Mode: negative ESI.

{"id": "F1", "selected_ion_mz": 595.2381, "charge_state": "1-", "peak_mz": [59.0138,61.9883,71.0138,73.0295,83.0140,96.9599,101.0243,119.0503,163.0401,173.0453,227.1286,269.1395,287.1486,373.2599,431.1922,461.2035,577.2293,595.2387], "RelativeIntensity": [0.21,0.21,0.04,0.04,0.04,0.03,0.03,1.00,0.62,0.06,0.12,0.03,0.04,0.05,0.07,0.03,0.03,0.44], "annotation": ["C2H3O2-","","","C3H5O2-","","","","C8H7O-","C9H7O3-","C7H9O5-","","","","","","","","precursor"]}
Interpretation: Composition C29H39O13-; not identified further. Collision energy 27.5.

{"id": "F2", "selected_ion_mz": 587.3073, "charge_state": "1-", "peak_mz": [59.0138,71.0138,73.0295,85.0294,89.0246,101.0243,113.0245,161.0247,483.2954,501.3059,543.3169], "RelativeIntensity": [1.00,0.08,0.03,0.04,0.03,0.06,0.04,0.02,0.22,0.08,0.11], "annotation": ["C2H3O2-","C3H3O2-","C3H5O2-","C4H5O2-","C3H5O3-","C4H5O3-","C5H5O3-","","","",""]}
Interpretation: Level 3: related to the [M-H]- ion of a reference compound, C=C1C(OC2OC(CO)C(O)C(O)C2O)CC2C(C)(C)C(O)CCC2(C)C1CCC(C)=CCOC(=O)CC(=O)O, with +H2O (+18.0106 Da). Ion formula C29H47O12-. Suggests water added: a hydrated form, or a less dehydrated ion of the same compound. Collision energy 27.5.

{"id": "F3", "selected_ion_mz": 597.3042, "charge_state": "1-", "peak_mz": [78.9590,96.9696,152.9958,171.0062,223.0012,241.0117,281.2484,282.2520,315.0483,597.3041], "RelativeIntensity": [0.58,0.09,0.82,0.02,0.08,0.22,0.65,0.03,0.10,1.00], "annotation": ["O3P-","H2O4P-","C3H6O5P-","","C6H8O7P-","C6H10O8P-","","","","precursor"]}
Interpretation: Fragments are those of a lysophosphatidylinositol. Mass fits LPI 18:1, C27H51O12P, as [M-H]-. Collision energy 27.5.

{"id": "F4", "selected_ion_mz": 587.3073, "charge_state": "1-", "peak_mz": [59.0138,61.9883,71.0137,80.9652,101.0245,133.0294,135.0452,161.0244,171.1022,179.0349,187.0766,209.1183,225.1135,257.0819,483.2977,501.3060,537.3004,543.3183], "RelativeIntensity": [1.00,0.23,0.15,0.14,0.10,0.09,0.70,0.25,0.12,0.89,0.08,0.10,0.08,0.10,0.24,0.08,0.08,0.33], "annotation": ["C2H3O2-","","C3H3O2-","","C4H5O3-","C8H5O2-","C8H7O2-","C9H5O3-","","C9H7O4-","C12H11O2-","C12H17O3-","C12H17O4-","C15H13O4-","C26H43O8-","","","C28H47O10-"]}
Interpretation: Composition C29H47O12-; not identified further. Collision energy 27.5.

{"id": "F5", "selected_ion_mz": 585.3280, "charge_state": "1-", "peak_mz": [59.0138,71.0138,85.0293,101.0244,161.0455,465.2856,483.2960,525.3073], "RelativeIntensity": [1.00,0.04,0.02,0.03,0.02,0.04,0.08,0.11], "annotation": ["C2H3O2-","","","","","","","C28H45O9-"]}
Interpretation: Composition C30H49O11-; not identified further. Class: Prenol lipids. Collision energy 27.5.

{"id": "F6", "selected_ion_mz": 593.2638, "charge_state": "1-", "peak_mz": [61.9883,71.0138,78.9859,79.9573,80.9651,87.0087,94.9808,106.9810,121.0295,122.9758,125.0241,134.9758,148.9913,152.9860,164.9861,209.0452,225.0074,593.2633], "RelativeIntensity": [0.38,0.07,0.05,0.08,0.60,0.03,0.14,0.03,0.06,0.03,0.03,0.04,0.05,0.06,0.10,0.04,0.14,1.00], "annotation": ["","C3H3O2-","CH3O2S-","","HO3S-","C3H3O3-","CH3O3S-","C2H3O3S-","C7H5O2-","C2H3O4S-","C6H5O3-","C3H3O4S-","C4H5O4S-","C3H5O5S-","C4H5O5S-","","C6H9O7S-","precursor"]}
Interpretation: Composition C27H45O12S-; not identified further. Collision energy 27.5.

{"id": "F7", "selected_ion_mz": 599.2343, "charge_state": "1-", "peak_mz": [59.0138,71.0138,73.0294,83.0138,101.0244,108.0217,123.0451,152.0114,167.0348,167.1076,168.0388,209.1180,225.1492,227.1285,269.1391,287.1496,431.1921,599.2336], "RelativeIntensity": [0.27,0.03,0.06,0.08,0.04,0.28,0.13,0.60,1.00,0.03,0.02,0.02,0.02,0.14,0.05,0.13,0.13,0.18], "annotation": ["C2H3O2-","","C3H5O2-","C4H3O2-","C4H5O3-","C6H4O2-•","C7H7O2-","C7H4O4-•","C8H7O4-","","","","","","","","","precursor"]}
Interpretation: Likely formula C28H40O14 ([M-H]-, ion C28H39O14-). Collision energy 27.5.

{"id": "F8", "selected_ion_mz": 579.2084, "charge_state": "1-", "peak_mz": [59.0138,61.9882,71.0138,73.0294,83.0139,101.0244,134.0374,137.0245,149.0608,163.0764,178.0271,181.0871,193.0504,194.0539,223.0978,241.1083,385.1501,579.2077], "RelativeIntensity": [0.09,0.03,0.04,0.03,0.04,0.03,0.43,0.08,0.14,0.04,0.36,0.05,1.00,0.03,0.06,0.05,0.11,0.15], "annotation": ["C2H3O2-","","","","C4H3O2-","","C8H6O2-•","C7H5O3-","C9H9O2-","","C9H6O4-•","C10H13O3-","C10H9O4-","","C12H15O4-","C12H17O5-","","precursor"]}
Interpretation: Likely formula C28H36O13 ([M-H]-, ion C28H35O13-). Collision energy 27.5.

{"id": "F9", "selected_ion_mz": 583.2758, "charge_state": "1-", "peak_mz": [59.0138,61.9882,71.0138,73.0294,83.0139,85.0296,89.0244,96.9600,101.0244,109.0294,113.0246,135.0454,173.0447,179.0347,335.2231,479.2644,497.2756,539.2877], "RelativeIntensity": [1.00,0.04,0.14,0.05,0.03,0.06,0.06,0.03,0.10,0.03,0.06,0.04,0.03,0.03,0.06,0.25,0.21,0.11], "annotation": ["C2H3O2-","","C3H3O2-","C3H5O2-","C4H3O2-","C4H5O2-","C3H5O3-","","C4H5O3-","","C5H5O3-","","","","","","","C28H43O10-"]}
Interpretation: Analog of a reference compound (C=C1C(OC2OC(CO)C(O)C(O)C2O)CC2C(C)(C)C(O)CCC2(C)C1CCC(C)=CCOC(=O)CC(=O)O); mass difference +13.9793, +O -H2. Ion C29H43O12-, neutral C29H44O12. Most simply CH2 oxidized to a carbonyl, position undetermined. The formula is firmer than the structure. Collision energy 27.5.

{"id": "F10", "selected_ion_mz": 579.2083, "charge_state": "1-", "peak_mz": [59.0138,73.0295,83.0139,101.0244,108.0217,123.0452,134.0374,137.0246,149.0609,152.0115,161.0973,167.0349,178.0270,187.1128,189.0921,193.0505,411.1659,579.2078], "RelativeIntensity": [0.12,0.04,0.06,0.04,0.31,0.15,0.23,0.04,0.09,0.66,0.05,1.00,0.15,0.05,0.04,0.36,0.14,0.33], "annotation": ["C2H3O2-","C3H5O2-","C4H3O2-","C4H5O3-","C6H4O2-•","C7H7O2-","C8H6O2-•","C7H5O3-","C9H9O2-","C7H4O4-•","C11H13O-","C8H7O4-","C9H6O4-•","C13H15O-","C12H13O2-","C10H9O4-","","precursor"]}
Interpretation: Likely formula C28H36O13 ([M-H]-, ion C28H35O13-). Collision energy 27.5.

{"id": "F11", "selected_ion_mz": 583.3121, "charge_state": "1-", "peak_mz": [59.0138,61.9883,71.0138,73.0295,85.0295,89.0245,101.0244,113.0245,161.0451,217.0658,463.2700,481.2802,523.2910], "RelativeIntensity": [1.00,0.07,0.09,0.04,0.03,0.03,0.08,0.04,0.02,0.04,0.18,0.15,0.12], "annotation": ["C2H3O2-","","C3H3O2-","","","","C4H5O3-","C5H5O3-","","C16H9O-","","",""]}
Interpretation: Composition C30H47O11-; not identified further. Collision energy 27.5.

{"id": "F12", "selected_ion_mz": 593.2727, "charge_state": "1-", "peak_mz": [78.9590,96.9696,152.9958,223.0005,241.0117,277.2170,278.2196,315.0487,413.2096,593.2727], "RelativeIntensity": [0.56,0.12,0.47,0.02,0.25,0.41,0.03,0.08,0.05,1.00], "annotation": ["O3P-","H2O4P-","C3H6O5P-","","","","","","","precursor"]}
Interpretation: Level 3: LPI 18:3 | C27H47O12P | [M-H]-. Collision energy 27.5.

{"id": "F13", "selected_ion_mz": 595.2884, "charge_state": "1-", "peak_mz": [78.9590,96.9696,152.9958,171.0063,223.0012,241.0116,259.0223,279.2328,280.2354,315.0486,595.2886], "RelativeIntensity": [0.79,0.15,1.00,0.04,0.13,0.28,0.02,0.85,0.03,0.12,0.87], "annotation": ["O3P-","H2O4P-","C3H6O5P-","","C6H8O7P-","","","","","","precursor"]}
Interpretation: lysophosphatidylinositol; LPI 18:2; C27H49O12P; [M-H]-. Collision energy 27.5.

{"id": "F14", "selected_ion_mz": 593.2633, "charge_state": "1-", "peak_mz": [71.0139,78.9858,79.9573,80.9652,87.0087,94.9808,106.9807,122.9757,134.9757,148.9915,152.9864,164.9862,206.9971,225.0073,243.0179,299.0445,455.1606,593.2634], "RelativeIntensity": [0.04,0.04,0.27,0.47,0.02,0.11,0.02,0.04,0.04,0.05,0.05,0.08,0.03,0.15,0.02,0.03,0.03,1.00], "annotation": ["C3H3O2-","CH3O2S-","","HO3S-","C3H3O3-","CH3O3S-","C2H3O3S-","C2H3O4S-","C3H3O4S-","C4H5O4S-","C3H5O5S-","C4H5O5S-","C6H7O6S-","C6H9O7S-","C6H11O8S-","C9H15O9S-","C18H31O11S-","precursor"]}
Interpretation: Likely formula C27H46O12S ([M-H]-, ion C27H45O12S-). Collision energy 27.5.

{"id": "F15", "selected_ion_mz": 597.3865, "charge_state": "1-", "peak_mz": [59.0138,61.9882,81.0345,83.0502,100.0768,199.1815,225.1607,243.1712,255.0293,269.1500,285.0375,286.0435,353.2082,451.3287,469.3391,490.1074,579.3754,597.3866], "RelativeIntensity": [0.01,0.01,0.10,0.33,0.05,0.07,0.07,0.18,0.01,0.01,0.03,0.02,0.07,0.02,0.14,0.04,0.03,1.00], "annotation": ["","","C5H5O-","C5H7O-","C5H10NO-","C11H23N2O-","C12H21N2O2-","","","","C10H9N2O8-","","","C23H47O8-","","","","precursor"]}
Interpretation: Composition C30H53N4O8-; not identified further. Collision energy 27.5.

{"id": "F16", "selected_ion_mz": 587.3075, "charge_state": "1-", "peak_mz": [59.0138,61.9883,71.0138,73.0295,85.0295,101.0244,113.0244,135.0455,161.0456,179.0350,311.0588,501.3076,543.3163], "RelativeIntensity": [1.00,0.02,0.09,0.03,0.05,0.05,0.03,0.03,0.03,0.02,0.02,0.07,0.06], "annotation": ["C2H3O2-","","C3H3O2-","C3H5O2-","C4H5O2-","C4H5O3-","C5H5O3-","","C6H9O5-","","","C26H45O9-",""]}
Interpretation: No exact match. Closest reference: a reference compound, C=C1C(OC2OC(CO)C(O)C(O)C2O)CC2C(C)(C)C(O)CCC2(C)C1CCC(C)=CCOC(=O)CC(=O)O ([M-H]- 569.2967), shifted by +18.0106 (+H2O). That gives C29H47O12-. Probably water added: a hydrated form, or a less dehydrated ion of the same compound; the site is not known. The scaffold is a hypothesis. Collision energy 27.5.

{"id": "F17", "selected_ion_mz": 599.2345, "charge_state": "1-", "peak_mz": [59.0138,71.0138,73.0294,83.0138,101.0245,108.0217,123.0452,152.0115,167.0349,168.0384,209.1183,225.1488,227.1288,269.1395,287.1498,431.1920,599.2335], "RelativeIntensity": [0.26,0.04,0.07,0.07,0.05,0.27,0.13,0.59,1.00,0.02,0.03,0.03,0.13,0.05,0.12,0.13,0.19], "annotation": ["C2H3O2-","","C3H5O2-","C4H3O2-","C4H5O3-","C6H4O2-•","C7H7O2-","C7H4O4-•","C8H7O4-","","","","C12H19O4-","C14H21O5-","","","precursor"]}
Interpretation: Likely formula C28H40O14 ([M-H]-, ion C28H39O14-). Collision energy 27.5.

{"id": "F18", "selected_ion_mz": 581.2998, "charge_state": "1-", "peak_mz": [71.0138,78.9859,79.9573,80.9651,94.9808,101.0247,106.9809,122.9760,125.0247,134.9760,148.9913,152.9862,164.9860,206.9962,225.0072,281.2488,299.0426,581.2994], "RelativeIntensity": [0.07,0.05,0.08,0.58,0.14,0.02,0.03,0.04,0.03,0.04,0.05,0.07,0.10,0.02,0.15,0.03,0.03,1.00], "annotation": ["C3H3O2-","CH3O2S-","","HO3S-","CH3O3S-","C4H5O3-","C2H3O3S-","C2H3O4S-","C6H5O3-","C3H3O4S-","C4H5O4S-","C3H5O5S-","C4H5O5S-","","","C18H33O2-","C12H11O9-","precursor"]}
Interpretation: Likely formula C27H50O11S ([M-H]-, ion C27H49O11S-). Class: Glycerolipids. Collision energy 27.5.

{"id": "F19", "selected_ion_mz": 581.2238, "charge_state": "1-", "peak_mz": [59.0138,73.0295,83.0139,101.0245,134.0374,137.0244,139.0405,139.1130,149.0608,173.0456,178.0270,183.1025,193.0505,225.1132,243.1233,327.1455,387.1656,581.2236], "RelativeIntensity": [0.13,0.07,0.07,0.04,0.65,0.11,0.04,0.06,0.20,0.07,0.43,0.13,1.00,0.15,0.12,0.05,0.15,0.38], "annotation": ["C2H3O2-","C3H5O2-","C4H3O2-","C4H5O3-","C8H6O2-•","C7H5O3-","C7H7O3-","C9H15O-","C9H9O2-","C7H9O5-","C9H6O4-•","C10H15O3-","C10H9O4-","C12H17O4-","","C16H23O7-","","precursor"]}
Interpretation: Likely formula C28H38O13 ([M-H]-, ion C28H37O13-). Collision energy 27.5.

{"id": "F20", "selected_ion_mz": 581.0937, "charge_state": "1-", "peak_mz": [59.0138,60.9931,61.9883,88.9880,93.0346,109.0297,133.0295,135.0452,149.0246,161.0244,173.0455,179.0349,191.0557,267.0660,311.0561,341.0661,491.0990,563.2128], "RelativeIntensity": [0.09,0.18,0.05,1.00,0.04,0.02,0.04,0.45,0.04,0.17,0.13,0.75,0.02,0.16,0.22,0.09,0.04,0.02], "annotation": ["C2H3O2-","CHO3-","","C2HO4-","","","","C8H7O2-","","C9H5O3-","C7H9O5-","C9H7O4-","","","","","",""]}
Interpretation: Likely formula C28H22O14 ([M-H]-, ion C28H21O14-). Collision energy 27.5.

{"id": "F21", "selected_ion_mz": 585.2550, "charge_state": "1-", "peak_mz": [59.0138,71.0138,73.0294,83.0138,101.0243,121.0296,123.0452,153.0557,154.0591,209.1177,227.1289,269.1388,287.1497,315.1080,357.1191,431.1925,567.2448,585.2548], "RelativeIntensity": [0.25,0.03,0.05,0.04,0.03,0.02,0.82,1.00,0.03,0.02,0.11,0.03,0.04,0.04,0.05,0.04,0.04,0.69], "annotation": ["C2H3O2-","","C3H5O2-","C4H3O2-","","","C7H7O2-","C8H9O3-","","","C12H19O4-","","","","","C20H31O10-","","precursor"]}
Interpretation: Likely formula C28H42O13 ([M-H]-, ion C28H41O13-). Collision energy 27.5.

{"id": "F22", "selected_ion_mz": 585.3277, "charge_state": "1-", "peak_mz": [59.0138,71.0138,85.0295,89.0242,101.0244,113.0246,465.2855,483.2960,525.3065], "RelativeIntensity": [1.00,0.05,0.02,0.02,0.04,0.02,0.09,0.12,0.11], "annotation": ["C2H3O2-","C3H3O2-","","","","","","",""]}
Interpretation: Composition C30H49O11-; not identified further. Class: Prenol lipids. Collision energy 27.5.

{"id": "F23", "selected_ion_mz": 581.2240, "charge_state": "1-", "peak_mz": [59.0138,73.0295,83.0139,134.0374,137.0244,139.1128,149.0608,173.0457,178.0271,183.1025,193.0505,195.0664,225.1130,243.1235,291.1230,327.1445,387.1656,581.2235], "RelativeIntensity": [0.12,0.05,0.06,0.46,0.09,0.04,0.16,0.04,0.31,0.11,1.00,0.07,0.12,0.12,0.03,0.05,0.13,0.18], "annotation": ["C2H3O2-","C3H5O2-","C4H3O2-","C8H6O2-•","C7H5O3-","C9H15O-","C9H9O2-","","C9H6O4-•","C10H15O3-","C10H9O4-","C10H11O4-","","","","","","precursor"]}
Interpretation: Likely formula C28H38O13 ([M-H]-, ion C28H37O13-). Collision energy 27.5.

{"id": "F24", "selected_ion_mz": 581.2999, "charge_state": "1-", "peak_mz": [71.0138,78.9858,79.9573,80.9652,85.0294,87.0087,94.9808,106.9809,125.0245,134.9758,148.9914,152.9864,164.9863,206.9967,225.0074,281.2484,299.0440,581.2998], "RelativeIntensity": [0.06,0.05,0.07,0.54,0.02,0.02,0.12,0.02,0.03,0.04,0.05,0.05,0.10,0.02,0.14,0.03,0.03,1.00], "annotation": ["C3H3O2-","CH3O2S-","","HO3S-","C4H5O2-","C3H3O3-","CH3O3S-","C2H3O3S-","C6H5O3-","C3H3O4S-","C4H5O4S-","C3H5O5S-","C4H5O5S-","C6H7O6S-","C6H9O7S-","","","precursor"]}
Interpretation: Likely formula C27H50O11S ([M-H]-, ion C27H49O11S-). Class: Glycerolipids. Collision energy 27.5.

{"id": "F25", "selected_ion_mz": 585.2185, "charge_state": "1-", "peak_mz": [59.0137,61.9883,71.0138,85.0294,101.0244,108.0217,109.0295,123.0089,152.0115,153.0194,166.9985,182.0220,197.0454,227.1286,315.0720,357.0826,567.2077,585.2180], "RelativeIntensity": [0.19,0.03,0.04,0.03,0.03,0.50,0.38,0.04,0.57,0.23,0.03,0.07,0.12,0.03,0.06,0.05,0.04,1.00], "annotation": ["C2H3O2-","","C3H3O2-","C4H5O2-","C4H5O3-","C6H4O2-•","C6H5O2-","","C7H4O4-•","C7H5O4-","","C8H6O5-•","C9H9O5-","","","","","precursor"]}
Interpretation: Likely formula C27H38O14 ([M-H]-, ion C27H37O14-). Collision energy 27.5.

{"id": "F26", "selected_ion_mz": 583.2762, "charge_state": "1-", "peak_mz": [59.0138,71.0138,72.9932,73.0295,85.0295,89.0244,101.0244,113.0246,123.0453,126.9042,135.0454,179.0346,335.2225,340.1375,479.2651,497.2755,539.2870,551.1871], "RelativeIntensity": [1.00,0.17,0.03,0.05,0.05,0.05,0.12,0.05,0.04,0.03,0.07,0.05,0.06,0.03,0.27,0.23,0.11,0.04], "annotation": ["C2H3O2-","C3H3O2-","C2HO3-","C3H5O2-","C4H5O2-","C3H5O3-","C4H5O3-","C5H5O3-","","","","","","","","","C28H43O10-",""]}
Interpretation: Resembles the [M-H]- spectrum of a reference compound (C=C1C(OC2OC(CO)C(O)C(O)C2O)CC2C(C)(C)C(O)CCC2(C)C1CCC(C)=CCOC(=O)CC(=O)O, m/z 569.2967); the precursor differs by +O -H2. So [M-H]- of C29H44O12. Probably CH2 oxidized to a carbonyl; the site is not known. The link is tentative. Collision energy 27.5.

{"id": "F27", "selected_ion_mz": 583.3124, "charge_state": "1-", "peak_mz": [59.0138,61.9883,123.0451,135.0455,139.0398,153.0555,161.0247,173.0450,523.2903], "RelativeIntensity": [1.00,0.04,0.03,0.03,0.02,0.03,0.02,0.02,0.02], "annotation": ["C2H3O2-","","","","","","","",""]}
Interpretation: Composition C30H47O11-; not identified further. Collision energy 27.5.

{"id": "F28", "selected_ion_mz": 585.2188, "charge_state": "1-", "peak_mz": [59.0138,71.0138,72.9931,73.0295,101.0245,109.0294,123.0452,135.0452,139.1129,153.0193,153.0558,179.0349,183.1025,197.0453,225.1131,243.1235,387.1670,585.2179], "RelativeIntensity": [0.13,0.04,0.57,0.05,0.04,0.19,0.23,0.38,0.05,0.18,0.07,0.32,0.06,0.38,0.05,0.04,0.04,1.00], "annotation": ["C2H3O2-","C3H3O2-","C2HO3-","C3H5O2-","C4H5O3-","C6H5O2-","C7H7O2-","C8H7O2-","C9H15O-","C7H5O4-","C8H9O3-","C9H7O4-","C10H15O3-","C9H9O5-","C12H17O4-","","C18H27O9-","precursor"]}
Interpretation: Likely formula C27H38O14 ([M-H]-, ion C27H37O14-). Collision energy 27.5.

{"id": "F29", "selected_ion_mz": 593.2726, "charge_state": "1-", "peak_mz": [78.9590,96.9696,152.9958,171.0057,223.0012,241.0116,277.2171,315.0486,593.2727], "RelativeIntensity": [0.39,0.08,0.68,0.02,0.08,0.18,0.34,0.14,1.00], "annotation": ["O3P-","H2O4P-","C3H6O5P-","","C6H8O7P-","","","","precursor"]}
Interpretation: Fragments are those of a lysophosphatidylinositol. Mass fits LPI 18:3, C27H47O12P, as [M-H]-. Collision energy 27.5.

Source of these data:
Species named by the depositors: Canna indica
Mass spectrometer: Q Exactive
Title: Reference metabolome of Canna indica, several tissues, redundant spectra removed
